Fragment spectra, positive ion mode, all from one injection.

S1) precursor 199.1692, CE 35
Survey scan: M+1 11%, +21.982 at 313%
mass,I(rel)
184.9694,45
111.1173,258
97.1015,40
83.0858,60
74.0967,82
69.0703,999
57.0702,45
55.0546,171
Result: Ion formula C12H23O2+; adduct and structure open. (p = 1.00). tR 96 s.
Peak assignments: 111.1173 = C8H15+ loss of C4H8O2; 97.1015 = C7H13+ loss of C5H10O2; 83.0858 = C6H11+ loss of C6H12O2; 69.0703 = C5H9+ loss of C7H14O2; 57.0702 = C4H9+ loss of C8H14O2; 55.0546 = C4H7+ loss of C8H16O2

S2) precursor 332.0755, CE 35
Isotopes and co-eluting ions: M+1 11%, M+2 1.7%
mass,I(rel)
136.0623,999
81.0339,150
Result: Best structure, with high confidence: Deoxyadenosine monophosphate, Nc1ncnc2c1ncn2C1CC(O)C(COP(=O)(O)O)O1 (C10H14N5O6P, [M+H]+). (p = 0.93). tR 125 s.
Peak assignments: 136.0623 = C5H6N5+ protonated adenine; 81.0339 = C5H5O+
Ranked candidates for C10H14N5O6P [M+H]+: Deoxyadenosine monophosphate, Nc1ncnc2c1ncn2C1CC(O)C(COP(=O)(O)O)O1, p=0.93; not listed, p=0.07

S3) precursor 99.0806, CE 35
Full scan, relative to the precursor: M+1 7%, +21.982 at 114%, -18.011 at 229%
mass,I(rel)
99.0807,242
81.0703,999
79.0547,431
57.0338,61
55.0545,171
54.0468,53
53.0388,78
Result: Ion C6H11O+, likely [M+H]+ of C6H10O; structure open. (p = 0.78). tR 89 s.
Peak assignments: 99.0807 = precursor; 81.0703 = C6H9+ loss of H2O; 57.0338 = C3H5O+ loss of C3H6; 55.0545 = C4H7+ loss of C2H4O; 53.0388 = C4H5+ loss of C2H6O
Ranked candidates for C6H10O [M+H]+: Cyclohexanone, O=C1CCCCC1, p=0.21; 3-methylcyclopentanone, CC1CCC(=O)C1, p=0.08; 4-hexen-3-one, CC=CC(=O)CC, p=0.07; not listed, p=0.64

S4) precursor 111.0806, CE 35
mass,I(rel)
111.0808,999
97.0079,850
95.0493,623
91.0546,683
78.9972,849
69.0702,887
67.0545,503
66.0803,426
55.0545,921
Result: Ion formula C7H11O+; adduct and structure open. (p = 0.99). tR 107 s.
Peak assignments: 111.0808 = precursor; 95.0493 = C6H7O+ loss of CH4; 69.0702 = C5H9+ loss of C2H2O; 67.0545 = C5H7+ loss of C2H4O; 55.0545 = C4H7+ loss of C3H4O

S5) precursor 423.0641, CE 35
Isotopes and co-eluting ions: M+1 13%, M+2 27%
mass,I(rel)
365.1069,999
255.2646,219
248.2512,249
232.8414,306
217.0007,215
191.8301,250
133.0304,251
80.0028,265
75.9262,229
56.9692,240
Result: Not annotated. tR 55 s.

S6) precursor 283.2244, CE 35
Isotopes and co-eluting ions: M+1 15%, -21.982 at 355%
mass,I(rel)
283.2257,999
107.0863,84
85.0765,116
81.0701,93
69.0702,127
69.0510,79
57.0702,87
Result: Ion C15H32NaO3+, likely [M+Na]+ of C15H32O3; structure open. Class: Organooxygen compounds. Another ion of the same compound would help confirm this. (p = 0.90). tR 117 s.
Peak assignments: 283.2257 = precursor; 107.0863 = C8H11+ loss of C7H21NaO3; 81.0701 = C6H9+; 69.0702 = C5H9+; 57.0702 = C4H9+

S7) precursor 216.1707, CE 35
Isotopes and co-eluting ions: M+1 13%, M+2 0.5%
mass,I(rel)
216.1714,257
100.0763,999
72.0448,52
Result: Ion formula C10H22N3O2+; adduct and structure open. (p = 1.00). tR 101 s.
Peak assignments: 216.1714 = precursor; 100.0763 = C5H10NO+ loss of C5H12N2O; 72.0448 = C3H6NO+ loss of C7H16N2O

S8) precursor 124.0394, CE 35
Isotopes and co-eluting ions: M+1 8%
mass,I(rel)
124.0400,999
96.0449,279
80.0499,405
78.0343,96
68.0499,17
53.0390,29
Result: [M+H]+, C6H5NO2, O=C(O)c1cccnc1, nicotinic acid [level 2] The isomer Isonicotinic acid (O=C(O)c1ccncc1) fits about as well. (Pyridines and derivatives). tR 80 s.
Peak assignments: 124.0400 = precursor; 96.0449 = C5H6NO+ loss of CO; 80.0499 = C5H6N+ loss of CO2; 78.0343 = C5H4N+ loss of CH2O2; 68.0499 = C4H6N+ loss of C2O2; 53.0390 = C4H5+ loss of C2HNO2

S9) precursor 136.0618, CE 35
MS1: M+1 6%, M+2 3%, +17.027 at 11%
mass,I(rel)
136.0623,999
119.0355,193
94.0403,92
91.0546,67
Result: Ion formula C5H6N5+; adduct and structure open. May be an in-source fragment. (p = 1.00). tR 70 s.
Peak assignments: 136.0623 = precursor; 119.0355 = C5H3N4+ loss of NH3; 94.0403 = C4H4N3+ loss of CH2N2

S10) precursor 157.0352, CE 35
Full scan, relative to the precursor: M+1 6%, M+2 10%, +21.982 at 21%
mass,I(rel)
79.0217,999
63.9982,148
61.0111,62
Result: Ion formula C4H13O2S2+; adduct and structure open. (p = 0.98). tR 62 s.
Peak assignments: 79.0217 = C2H7OS+ loss of C2H6OS; 61.0111 = C2H5S+ loss of C2H8O2S

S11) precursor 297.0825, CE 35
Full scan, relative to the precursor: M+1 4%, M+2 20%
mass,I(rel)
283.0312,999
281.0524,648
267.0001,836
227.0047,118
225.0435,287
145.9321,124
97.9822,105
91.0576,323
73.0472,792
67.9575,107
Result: Unknown. tR 55 s.

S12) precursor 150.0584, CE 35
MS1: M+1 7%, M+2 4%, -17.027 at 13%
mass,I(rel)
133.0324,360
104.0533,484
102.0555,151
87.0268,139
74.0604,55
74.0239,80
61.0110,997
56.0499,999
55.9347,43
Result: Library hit: Methionine; C5H11NO2S; [M+H]+; C(=O)(O)C(N)CCSC. tR 82 s.
Peak assignments: 133.0324 = C5H9O2S+ loss of NH3; 104.0533 = C4H10NS+ loss of CH2O2; 102.0555 = C4H8NO2+ loss of CH4S; 87.0268 = C4H7S+ loss of CH5NO2; 74.0604 = C3H8NO+ loss of C2H4OS; 74.0239 = C2H4NO2+ loss of C3H8S; 61.0110 = C2H5S+ loss of C3H7NO2; 56.0499 = C3H6N+ loss of C2H6O2S

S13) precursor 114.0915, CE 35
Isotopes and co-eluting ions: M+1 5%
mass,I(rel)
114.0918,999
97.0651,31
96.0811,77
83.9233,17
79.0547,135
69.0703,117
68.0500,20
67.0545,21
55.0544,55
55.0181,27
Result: Ion formula C6H12NO+; adduct and structure open. (p = 1.00). tR 92 s.
Peak assignments: 114.0918 = precursor; 97.0651 = C6H9O+ loss of NH3; 96.0811 = C6H10N+ loss of H2O; 79.0547 = C6H7+ loss of H2O + NH3; 69.0703 = C5H9+ loss of CH3NO; 68.0500 = C4H6N+ loss of C2H6O; 67.0545 = C5H7+ loss of CH5NO; 55.0544 = C4H7+ loss of C2H5NO; 55.0181 = C3H3O+ loss of C3H9N

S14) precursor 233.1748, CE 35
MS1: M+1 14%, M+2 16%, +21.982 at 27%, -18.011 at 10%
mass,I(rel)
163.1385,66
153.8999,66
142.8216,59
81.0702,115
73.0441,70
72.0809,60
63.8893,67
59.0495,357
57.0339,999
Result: Ion formula C12H25O4+; adduct and structure open. (p = 0.98). tR 113 s.
Peak assignments: 81.0702 = C6H9+ loss of C6H16O4; 59.0495 = C3H7O+ loss of C9H18O3; 57.0339 = C3H5O+ loss of C9H20O3
Ranked candidates: C=CCOCC(C)OCC(C)OCC(C)O as [M+H]+, p=0.05; Tetrapropylene glycol, CC(O)COC(C)COC(C)COC(C)CO as [M+H-H2O]+, p=0.05; not listed, p=0.90

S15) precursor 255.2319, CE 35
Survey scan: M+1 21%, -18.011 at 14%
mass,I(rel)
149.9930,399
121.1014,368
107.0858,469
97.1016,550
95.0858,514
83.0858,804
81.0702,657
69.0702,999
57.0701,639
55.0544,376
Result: Ion formula C16H31O2+; adduct and structure open. (p = 1.00). tR 112 s.
Peak assignments: 121.1014 = C9H13+ loss of C7H18O2; 107.0858 = C8H11+ loss of C8H20O2; 97.1016 = C7H13+ loss of C9H18O2; 95.0858 = C7H11+ loss of C9H20O2; 83.0858 = C6H11+ loss of C10H20O2; 81.0702 = C6H9+ loss of C10H22O2; 69.0702 = C5H9+ loss of C11H22O2; 57.0701 = C4H9+ loss of C12H22O2; 55.0544 = C4H7+

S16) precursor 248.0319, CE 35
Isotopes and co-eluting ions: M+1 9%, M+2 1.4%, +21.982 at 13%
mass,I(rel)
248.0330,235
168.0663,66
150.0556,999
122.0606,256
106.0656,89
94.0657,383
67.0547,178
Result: Level 2: Pyridoxal 5'-phosphate | C8H10NO6P | [M+H]+ | Cc1ncc(COP(=O)(O)O)c(C=O)c1O. (Organoheterocyclic compounds > Pyridines and derivatives). tR 120 s.
Peak assignments: 248.0330 = precursor; 168.0663 = C8H10NO3+ (*OCc1cnc(C)c(O)c1C=O); 150.0556 = C8H8NO2+ (*Cc1cnc(C)c(O)c1C=O); 122.0606 = C7H8NO+ loss of CH3O5P; 106.0656 = C7H8N+ loss of CH3O6P; 94.0657 = C6H8N+ loss of C2H3O6P; 67.0547 = C5H7+ loss of C3H4NO6P

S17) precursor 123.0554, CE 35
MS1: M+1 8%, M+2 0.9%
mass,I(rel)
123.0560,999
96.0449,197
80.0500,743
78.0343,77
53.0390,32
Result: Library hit: Nicotinamide; C6H6N2O; [M+H]+; NC(=O)c1cccnc1. Compound class: Organoheterocyclic compounds / Pyridines and derivatives. tR 88 s.
Peak assignments: 123.0560 = precursor; 96.0449 = C5H6NO+ loss of HCN; 80.0500 = C5H6N+ loss of HNCO; 78.0343 = C5H4N+ loss of CH3NO; 53.0390 = C4H5+ loss of C2H2N2O

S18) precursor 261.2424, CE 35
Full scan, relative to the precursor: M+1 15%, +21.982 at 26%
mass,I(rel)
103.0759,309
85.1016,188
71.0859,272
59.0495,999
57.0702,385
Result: Ion C15H33O3+, likely [M+H]+ of C15H32O3; structure open. Class: Organooxygen compounds. (p = 0.97). tR 76 s.
Peak assignments: 103.0759 = C5H11O2+ loss of C10H22O; 85.1016 = C6H13+ loss of C9H20O3; 71.0859 = C5H11+ loss of C10H22O3; 59.0495 = C3H7O+; 57.0702 = C4H9+
Ranked candidates for C15H32O3 [M+H]+: 1-[2-(2-methoxyethoxy)ethoxy]decane, CCCCCCCCCCOCCOCCOC, p=0.45; not listed, p=0.55

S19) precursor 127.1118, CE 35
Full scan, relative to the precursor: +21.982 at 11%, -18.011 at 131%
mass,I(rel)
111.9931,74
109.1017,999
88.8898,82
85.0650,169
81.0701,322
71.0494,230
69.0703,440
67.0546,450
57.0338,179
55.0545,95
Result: Ion C8H15O+, likely [M+H]+ of C8H14O; structure open. (p = 0.92). tR 127 s.
Peak assignments: 109.1017 = C8H13+ loss of H2O; 85.0650 = C5H9O+ loss of C3H6; 81.0701 = C6H9+ loss of C2H6O; 71.0494 = C4H7O+ loss of C4H8; 69.0703 = C5H9+ loss of C3H6O; 67.0546 = C5H7+ loss of C3H8O; 57.0338 = C3H5O+ loss of C5H10; 55.0545 = C4H7+ loss of C4H8O

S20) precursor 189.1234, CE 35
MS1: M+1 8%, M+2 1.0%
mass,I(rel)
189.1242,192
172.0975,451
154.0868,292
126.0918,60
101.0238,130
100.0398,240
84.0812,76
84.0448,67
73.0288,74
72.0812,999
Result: Level 2: C8H16N2O3 | [M+H]+ | NCCCCNC(=O)CCC(=O)O. tR 69 s.
Peak assignments: 189.1242 = precursor; 172.0975 = C8H14NO3+ loss of NH3; 154.0868 = C8H12NO2+ loss of H2O + NH3; 126.0918 = C7H12NO+ loss of CH5NO2; 101.0238 = C4H5O3+ (*C(=O)CCC(=O)O); 100.0398 = C4H6NO2+ loss of C4H11NO; 84.0448 = C4H6NO+ loss of C4H11NO2; 73.0288 = C3H5O2+ loss of C5H12N2O; 72.0812 = C4H10N+ (*CCCCN)

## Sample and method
Sample origin: Vibrio cholerae
MS platform: Thermo Fusion Orbitrap
Study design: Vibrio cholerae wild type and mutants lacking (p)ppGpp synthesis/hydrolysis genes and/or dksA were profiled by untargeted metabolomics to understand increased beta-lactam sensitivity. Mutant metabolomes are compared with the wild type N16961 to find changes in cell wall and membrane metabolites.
Method: rp pos
Strain: N16961 background
Material: bacterial cells
Run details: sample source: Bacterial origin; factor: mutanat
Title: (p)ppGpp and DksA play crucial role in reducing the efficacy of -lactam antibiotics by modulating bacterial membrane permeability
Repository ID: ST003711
